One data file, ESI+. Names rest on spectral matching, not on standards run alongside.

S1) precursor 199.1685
strong (>30%): 69.0705 [C5H9+ (C7H14O2 lost)] 111.1170 [C8H15+ (C4H8O2 lost)]
medium (5-30%): 55.0548 [C4H7+ (C8H16O2 lost)] 74.0970 83.0859 [C6H11+ (C6H12O2 lost)] 96.9612 100.0759
weak (<5%): 81.0704 [C6H9+ (C6H14O2 lost)] 121.1014 [C9H13+ (C3H10O2 lost)] 128.9506
Assignment: C12H23O2+; most likely C12H22O2 as [M+H]+. No structure assigned. Confidence 0.90. Retention time: 302 s.

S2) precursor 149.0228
strong (>30%): 149.0229 [C8H5O3+ precursor]
medium (5-30%): 73.0653 121.0283 [C7H5O2+ (CO lost)]
weak (<5%): 59.0497 65.0390 [C5H5+ (C3O3 lost)] 87.0443 90.0208 93.0335 [C6H5O+ (C2O2 lost)] 111.0442 130.9656
Assignment: Composition C8H5O3+; not identified further. Confidence 1.00. Retention time: 307 s.

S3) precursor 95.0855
strong (>30%): 67.0549 [C5H7+ (C2H4 lost)] 95.0858 [C7H11+ precursor]
medium (5-30%): 62.9903 63.9494 68.0501 93.0702
Assignment: Composition C7H11+; not identified further. Confidence 0.99. Retention time: 336 s.

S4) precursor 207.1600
strong (>30%): 73.0653 [C4H9O+ (C6H14O3 lost)]
medium (5-30%): 59.0498 [C3H7O+ (C7H16O3 lost)] 72.9375 90.9480 116.9636 160.9890 178.9998 188.9144
weak (<5%): 131.1067 131.9502
Assignment: C10H23O4+; most likely C10H22O4 as [M+H]+. No structure assigned. Likely class: Organooxygen compounds. Confidence 0.97. Retention time: 342 s.
Chance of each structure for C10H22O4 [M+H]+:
  0.42 COCC(C)OCC(C)OCC(C)O
  0.08 2-[2-(2-methoxypropoxy)propoxy]propan-1-ol, COC(C)COC(C)COC(C)CO
  0.04 1-[2-(2-methoxypropoxy)propoxy]propan-2-ol, COC(C)COC(C)COCC(C)O
  0.03 1-[2-(1-methoxypropan-2-yloxy)propoxy]propan-2-ol, COCC(C)OC(C)COCC(C)O
  0.03 1-[1-(2-methoxypropoxy)propan-2-yloxy]propan-2-ol, COC(C)COCC(C)OCC(C)O
  0.40 other

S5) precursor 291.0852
strong (>30%): 123.0438 [C7H7O2+ (C8H8O4 lost)] 139.0386 [C7H7O3+ (C8H8O3 lost)]
medium (5-30%): 147.0437 [C9H7O2+ (C6H8O4 lost)] 165.0550 [C9H9O3+ (C6H6O3 lost)] 207.0648 [C11H11O4+ (C4H4O2 lost)] 287.8933
weak (<5%): 72.9194 115.9539 124.0475 241.1875
Assignment: [M+H]+, C15H14O6, Oc1cc(O)c2c(c1)OC(c1ccc(O)c(O)c1)C(O)C2, epicatechin [level 2] The spectrum does not separate it from 3`,4,4`,5,7-Pentahydroxyflavan (Oc1cc(O)c2c(c1)OC(c1ccc(O)c(O)c1)CC2O). Belongs to Phenylpropanoids and polyketides > Flavonoids. Retention time: 392 s.

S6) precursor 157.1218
strong (>30%): 69.0704 [C5H9+ (C4H8O2 lost)] 81.0703 [C6H9+ (C3H8O2 lost)] 93.0702 [C7H9+ (C2H8O2 lost)] 95.0857 [C7H11+ (C2H6O2 lost)] 97.0650 [C6H9O+ (C3H8O lost)] 97.1015 [C7H13+ (C2H4O2 lost)] 111.0807 [C7H11O+ (C2H6O lost)] 111.9685 121.1007 [C9H13+ (2 H2O lost)] 139.1115 [C9H15O+ (H2O lost)]
Assignment: C9H17O2+; most likely C9H16O2 as [M+H]+. No structure assigned. Confidence 0.98. Retention time: 397 s.
Chance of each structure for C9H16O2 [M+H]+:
  0.11 Delta-nonalactone, CCCCC1CCCC(=O)O1
  0.07 Hept-trans-2-en-1-yl acetate, CCCCC=CCOC(C)=O
  0.07 Allyl hexanoate, C=CCOC(=O)CCCCC
  0.04 hex-2-en-1-yl propanoate, CCCC=CCOC(=O)CC
  0.71 other

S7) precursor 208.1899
strong (>30%): 59.0498 [C3H7O+ (C7H19NO2 lost)] 73.0653 [C4H9O+ (C6H17NO2 lost)]
medium (5-30%): 74.0686 101.0600 [C5H9O2+ (C5H17NO lost)]
weak (<5%): 74.0969 84.9601 89.0600 144.9581 148.8114 166.9549
Assignment: C10H26NO3+; most likely C10H22O3 as [M+NH4]+. No structure assigned. Likely class: Organooxygen compounds. Confidence 0.91. Retention time: 401 s.

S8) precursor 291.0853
strong (>30%): 123.0439 [C7H7O2+ (C8H8O4 lost)] 139.0386 [C7H7O3+ (C8H8O3 lost)]
medium (5-30%): 147.0437 [C9H7O2+ (C6H8O4 lost)] 165.0538 [C9H9O3+ (C6H6O3 lost)] 207.0642 [C11H11O4+ (C4H4O2 lost)]
weak (<5%): 95.0497 [C6H7O+ (C9H8O5 lost)] 140.0421 151.0389 [C8H7O3+ (C7H8O3 lost)] 161.0592 [C10H9O2+ (C5H6O4 lost)] 267.8955
Assignment: Putatively epicatechin (C15H14O6, [M+H]+): C1(c2ccc(O)c(O)c2)Oc2cc(O)cc(O)c2CC1O The spectrum does not separate it from 3`,4,4`,5,7-Pentahydroxyflavan (Oc1cc(O)c2c(c1)OC(c1ccc(O)c(O)c1)CC2O). Compound class: Phenylpropanoids and polyketides / Flavonoids. Retention time: 433 s.

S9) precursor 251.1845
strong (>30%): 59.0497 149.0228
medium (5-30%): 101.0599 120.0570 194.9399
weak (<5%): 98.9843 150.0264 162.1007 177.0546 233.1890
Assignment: No confident match or formula. Retention time: 436 s.

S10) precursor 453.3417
strong (>30%): 209.1644 [C12H21N2O+] 322.2473 [C18H32N3O2+ (C6H13NO2 lost)] 435.3324 [C24H43N4O3+ (H2O lost)] 453.3428 [C24H45N4O4+ precursor]
medium (5-30%): 114.0913 [C6H12NO+] 226.1915 [C12H24N3O+] 228.1585 [C12H22NO3+] 323.2513 340.2589 [C18H34N3O3+ (C6H11NO lost)] 436.3355
Assignment: Composition C24H45N4O4+; not identified further. Likely class: Lactams. Confidence 0.98. Retention time: 444 s.

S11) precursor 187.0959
strong (>30%): 83.0496 [C5H7O+ (C4H8O3 lost)] 101.0600 [C5H9O2+ (C4H6O2 lost)] 101.9649 107.0858 [C8H11+ (CH4O4 lost)] 109.1013 [C8H13+ (CH2O4 lost)] 111.0441 [C6H7O2+ (C3H8O2 lost)] 119.9751 187.0961 [C9H15O4+ precursor]
medium (5-30%): 113.9637 117.9592
Assignment: Composition C9H15O4+; not identified further. Confidence 0.99. Retention time: 448 s.

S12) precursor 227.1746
strong (>30%): 114.0913 [C6H12NO+ (C6H11NO lost)] 163.9397 227.1749 [C12H23N2O2+ precursor]
medium (5-30%): 100.1121 [C6H14N+ (C6H9NO2 lost)] 109.1012 [C8H13+ (C4H10N2O2 lost)] 123.0803 [C8H11O+ (C4H12N2O lost)] 135.9453 141.0907 [C8H13O2+ (C4H10N2 lost)] 151.1115 [C10H15O+ (C2H8N2O lost)] 209.1657 [C12H21N2O+ (H2O lost)]
Assignment: Composition C12H23N2O2+; not identified further. Confidence 0.93. Retention time: 449 s.

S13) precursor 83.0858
strong (>30%): 55.0548 [C4H7+ (C2H4 lost)]
medium (5-30%): 51.0202 83.0856 [C6H11+ precursor]
Assignment: Composition C6H11+; not identified further. Confidence 0.98. Retention time: 452 s.

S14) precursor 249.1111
strong (>30%): 161.0955 [C11H13O+ (C3H4O3 lost)] 249.1113 [C14H17O4+ precursor]
medium (5-30%): 114.0913 118.0777 [C9H10+•] 131.0852 [C10H11+ (C4H6O4 lost)] 159.0798 [C11H11O+ (C3H6O3 lost)] 187.0745 [C12H11O2+ (C2H6O2 lost)] 189.0905 [C12H13O2+ (C2H4O2 lost)] 204.0777 [C12H12O3+•] 231.1012 [C14H15O3+ (H2O lost)]
Assignment: Composition C14H17O4+; not identified further. Confidence 1.00. Retention time: 455 s.

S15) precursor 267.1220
strong (>30%): 98.9844 249.1111 [C14H17O4+ (H2O lost)]
medium (5-30%): 59.0497 [C3H7O+] 149.0236 [C8H5O3+ (C6H14O2 lost)] 159.0799 [C11H11O+ (C3H8O4 lost)] 161.0955 [C11H13O+ (C3H6O4 lost)] 187.0753 [C12H11O2+ (C2H8O3 lost)]
weak (<5%): 177.0911 [C11H13O2+ (C3H6O3 lost)] 189.0910 [C12H13O2+ (C2H6O3 lost)] 231.1012 [C14H15O3+ (2 H2O lost)]
Assignment: C14H19O5+; most likely C14H18O5 as [M+H]+. No structure assigned. Confidence 0.92. Retention time: 455 s.

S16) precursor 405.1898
strong (>30%): 167.0698 [C9H11O3+]
medium (5-30%): 161.0599 [C10H9O2+] 163.0749 [C10H11O2+] 168.0739 181.0858 [C10H13O3+] 193.0852 [C11H13O3+]
weak (<5%): 107.0491 131.0492 133.0645 264.2448
Assignment: Composition C22H29O7+; not identified further. Confidence 1.00. Retention time: 456 s.

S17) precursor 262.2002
strong (>30%): 109.1012 [C8H13+ (C5H15NO4 lost)] 127.1119 [C8H15O+ (C5H13NO3 lost)] 151.1120 [C10H15O+ (C3H13NO3 lost)] 209.1529 [C13H21O2+ (2 H2O + NH3 lost)] 227.1640 [C13H23O3+ (H2O + NH3 lost)]
medium (5-30%): 99.0445 [C5H7O2+ (C8H21NO2 lost)] 114.0915 133.1013 [C10H13+ (C3H15NO4 lost)] 191.1431 [C13H19O+ (H9NO3 lost)] 235.0628
Assignment: Composition C13H28NO4+; not identified further. Confidence 1.00. Retention time: 457 s.

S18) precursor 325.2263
strong (>30%): 86.0968 [C5H12N+] 91.0545 [C7H7+ benzyl/tropylium] 233.1643 [C14H21N2O+ (C7H8 lost)]
medium (5-30%): 84.0811 [C5H10N+] 325.2261 [C21H29N2O+ precursor]
weak (<5%): 58.0658 [C3H8N+] 87.1001 92.0578 149.0229 234.1678
Assignment: [M]+ of Denatonium (C21H29N2O); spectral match. CC[N+](CC)(CC(=O)Nc1c(C)cccc1C)Cc1ccccc1. Compound class: Organic acids and derivatives > Carboxylic acids and derivatives. Retention time: 460 s.

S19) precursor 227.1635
strong (>30%): 109.1012 [C8H13+ (C5H10O3 lost)] 114.0915 123.0804 [C8H11O+ (C5H12O2 lost)] 125.0959 [C8H13O+ (C5H10O2 lost)] 151.1112 [C10H15O+ (C3H8O2 lost)] 163.9398 209.1515
medium (5-30%): 107.0859 [C8H11+ (C5H12O3 lost)] 133.1010 [C10H13+ (C3H10O3 lost)] 149.1324 [C11H17+ (C2H6O3 lost)]
Assignment: C13H23O3+; most likely C13H22O3 as [M+H]+. No structure assigned. Confidence 0.97. Retention time: 460 s.

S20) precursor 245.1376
strong (>30%): 83.0496 [C5H7O+ (C7H14O4 lost)] 101.0598 [C5H9O2+ (C7H12O3 lost)] 111.0440 [C6H7O2+ (C6H14O3 lost)] 129.0542 [C6H9O3+ (C6H12O2 lost)] 245.1376 [C12H21O5+ precursor]
medium (5-30%): 97.1013 [C7H13+ (C5H8O5 lost)] 125.0962 [C8H13O+ (C4H8O4 lost)] 141.0909 [C8H13O2+ (C4H8O3 lost)] 169.0857 [C9H13O3+ (C3H8O2 lost)] 187.0962 [C9H15O4+ (C3H6O lost)]
Assignment: Composition C12H21O5+; not identified further. Confidence 0.99. Retention time: 463 s.

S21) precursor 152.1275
strong (>30%): 73.0653 [C4H9O+ (C2H9NO2 lost)] 89.0600 [C4H9O2+ (C2H9NO lost)] 135.1012 [C6H15O3+ (NH3 lost)]
medium (5-30%): 59.0498 [C3H7O+ (C3H11NO2 lost)] 111.0441 117.0910 [C6H13O2+ (H2O + NH3 lost)] 125.0594
weak (<5%): 74.0686 93.0700 111.9683
Assignment: C6H18NO3+; most likely C6H14O3 as [M+NH4]+. No structure assigned. Likely class: Organooxygen compounds. Confidence 0.99. Retention time: 463 s.
Chance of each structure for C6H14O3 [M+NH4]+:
  0.50 2-(2-Ethoxyethoxy)ethanol, CCOCCOCCO
  0.50 other

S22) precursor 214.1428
strong (>30%): 168.1377 [C10H18NO+ (CH2O2 lost)] 196.1327 [C11H18NO2+ (H2O lost)]
medium (5-30%): 109.1012 [C8H13+ (C3H7NO3 lost)] 127.1114 [C8H15O+ (C3H5NO2 lost)] 131.9294 141.0001 197.1358 214.1423 [C11H20NO3+ precursor]
weak (<5%): 95.0492 [C6H7O+ (C5H13NO2 lost)] 95.0859 [C7H11+ (C4H9NO3 lost)]
Assignment: Composition C11H20NO3+; not identified further. Confidence 1.00. Retention time: 465 s.

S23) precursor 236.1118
strong (>30%): 101.0599 [C5H9O2+ (C4H9NO4 lost)] 155.1060 159.0648 [C7H11O4+ (C2H7NO2 lost)]
medium (5-30%): 89.0602 [C4H9O2+ (C5H9NO4 lost)] 109.1014 [C8H13+ (CH5NO6 lost)] 113.9638 149.0233 173.1171 177.0533 179.1068
Assignment: C9H18NO6+; most likely C9H14O6 as [M+NH4]+. No structure assigned. Confidence 0.95. Retention time: 466 s.
Chance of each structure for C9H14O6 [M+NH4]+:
  0.30 triacetin, CC(=O)OCC(COC(C)=O)OC(C)=O
  0.30 1,1-diacetyloxypropan-2-yl acetate, CC(=O)OC(C)C(OC(C)=O)OC(C)=O
  0.40 other

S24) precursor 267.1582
strong (>30%): 98.9845 209.1165 [C12H17O3+ (C3H6O lost)]
medium (5-30%): 72.9193 149.0228 167.1067 [C10H15O2+ (C5H8O2 lost)] 195.1010 [C11H15O3+ (C4H8O lost)] 213.9753 249.1108 249.1483 [C15H21O3+ (H2O lost)] 267.1595 [C15H23O4+ precursor]
Assignment: Composition C15H23O4+; not identified further. Confidence 1.00. Retention time: 467 s.

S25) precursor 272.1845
strong (>30%): 168.1380 [C10H18NO+ (C4H8O3 lost)] 192.1377 [C12H18NO+ (C2H8O3 lost)] 196.1325 [C11H18NO2+ (C3H8O2 lost)] 240.2320
medium (5-30%): 95.0858 [C7H11+ (C7H15NO4 lost)] 113.9351 133.0648 [C9H9O+ (C5H17NO3 lost)] 169.0857 [C9H13O3+ (C5H13NO lost)] 241.2344 254.1744 [C14H24NO3+ (H2O lost)]
Assignment: C14H26NO4+; most likely C14H25NO4 as [M+H]+. No structure assigned. Confidence 0.74. Retention time: 475 s.

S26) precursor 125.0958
strong (>30%): 79.0545 [C6H7+ (C2H6O lost)] 81.0704 [C6H9+ (C2H4O lost)] 107.0855 [C8H11+ (H2O lost)] 125.0962 [C8H13O+ precursor]
medium (5-30%): 55.0549 [C4H7+ (C4H6O lost)] 69.0340 [C4H5O+ (C4H8 lost)] 69.0705 [C5H9+ (C3H4O lost)] 83.0497 [C5H7O+ (C3H6 lost)] 97.0652 [C6H9O+ (C2H4 lost)] 111.0207
Assignment: Composition C8H13O+; not identified further. May be an in-source fragment. Confidence 0.99. Retention time: 475 s.

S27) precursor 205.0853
strong (>30%): 149.0230 [C8H5O3+ (C4H8 lost)] 171.1010
medium (5-30%): 57.0705 [C4H9+ (C8H4O3 lost)] 87.0443 [C4H7O2+ (C8H6O lost)] 97.1013 125.0956 145.0642 [C10H9O+ (C2H4O2 lost)] 163.9397 187.0757 [C12H11O2+ (H2O lost)] 189.1114
Assignment: Composition C12H13O3+; not identified further. Confidence 0.96. Retention time: 481 s.
Chance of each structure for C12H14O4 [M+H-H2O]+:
  0.10 Monobutyl phthalate, CCCCOC(=O)c1ccccc1C(=O)O
  0.90 other

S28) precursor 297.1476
strong (>30%): 107.0492 [C7H7O+ (C12H14O2 lost)] 131.0489 [C9H7O+ (C10H14O2 lost)] 133.0647 [C9H9O+ (C10H12O2 lost)] 149.0235 [C8H5O3+ (C11H16 lost)] 211.0748 [C14H11O2+ (C5H10O lost)] 237.0902 [C16H13O2+ (C3H8O lost)] 279.1374 [C19H19O2+ (H2O lost)]
medium (5-30%): 199.0753 [C13H11O2+ (C6H10O lost)] 225.0910 [C15H13O2+ (C4H8O lost)] 261.1272 [C19H17O+ (2 H2O lost)]
Assignment: Composition C19H21O3+; not identified further. Confidence 1.00. Retention time: 483 s.

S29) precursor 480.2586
strong (>30%): 107.0492 [C7H7O+] 189.1269 [C13H17O+]
medium (5-30%): 85.0287 [C4H5O2+] 147.0803 [C10H11O+] 283.1688 [C19H23O2+ (C6H15NO6 lost)]
weak (<5%): 108.0527 113.9359 133.0642 [C9H9O+] 137.0598 466.9790
Assignment: Level 2: 2-[1,7-bis(4-hydroxyphenyl)heptan-3-yloxy]-6-(hydroxymethyl)oxane-3,4,5-triol | C25H34O8 | [M+NH4]+ | OCC1OC(OC(CCCCc2ccc(O)cc2)CCc2ccc(O)cc2)C(O)C(O)C1O No standard was run, so an isomer is possible. Compound class: Diarylheptanoids. Retention time: 483 s.

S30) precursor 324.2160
strong (>30%): 149.0230 [C8H5O3+ (C10H25NO lost)] 261.0411
medium (5-30%): 57.0705 [C4H9+] 86.0966 113.9356 141.0740 141.0853 150.0263 243.0307 296.7922
Assignment: C18H30NO4+; most likely C18H26O4 as [M+NH4]+. No structure assigned. Likely class: Benzene and substituted derivatives. Confidence 0.92. Retention time: 484 s.
Chance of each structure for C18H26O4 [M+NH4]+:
  0.17 Dipentyl phthalate, CCCCCOC(=O)c1ccccc1C(=O)OCCCCC
  0.15 CC(C)CCCOC(=O)c1ccccc1C(=O)OCC(C)C
  0.07 1-O-hexyl 2-O-(2-methylpropyl) benzene-1,2-dicarboxylate, CCCCCCOC(=O)c1ccccc1C(=O)OCC(C)C
  0.06 Monoisodecyl phthalate, CC(C)CCCCCCCOC(=O)c1ccccc1C(=O)O
  0.05 Diisopentyl phthalate, CC(C)CCOC(=O)c1ccccc1C(=O)OCCC(C)C
  0.50 other

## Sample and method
The study covers: Bacteria, Fungi
Acquired on: Q Exactive Plus
Material: building material coupon swab
Setting: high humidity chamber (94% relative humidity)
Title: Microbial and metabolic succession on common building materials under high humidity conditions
